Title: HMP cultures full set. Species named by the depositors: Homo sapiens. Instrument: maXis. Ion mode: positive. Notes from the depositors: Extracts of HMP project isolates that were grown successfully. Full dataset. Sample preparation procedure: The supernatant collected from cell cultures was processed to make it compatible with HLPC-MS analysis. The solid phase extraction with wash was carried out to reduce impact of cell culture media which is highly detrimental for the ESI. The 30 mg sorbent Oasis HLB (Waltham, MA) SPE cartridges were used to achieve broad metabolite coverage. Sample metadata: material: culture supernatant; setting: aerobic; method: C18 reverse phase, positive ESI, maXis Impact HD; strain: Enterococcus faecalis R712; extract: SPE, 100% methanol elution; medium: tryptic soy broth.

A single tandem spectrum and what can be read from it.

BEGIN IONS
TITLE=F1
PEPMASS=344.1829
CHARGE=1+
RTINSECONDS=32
84.0364 179
102.0483 107
116.0644 453
118.0805 751
181.0939 692
201.1210 248
209.0903 999 C10H13N2O3+
210.0930 87
215.1371 391 C10H19N2O3+
227.1014 128 C10H15N2O4+
229.1173 316 C10H17N2O4+
230.1147 124
326.1723 215 C15H24N3O5+ (H2O lost)
344.1819 94 C15H26N3O6+ precursor
END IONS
Likely formula C15H25N3O6 ([M+H]+, ion C15H26N3O6+).
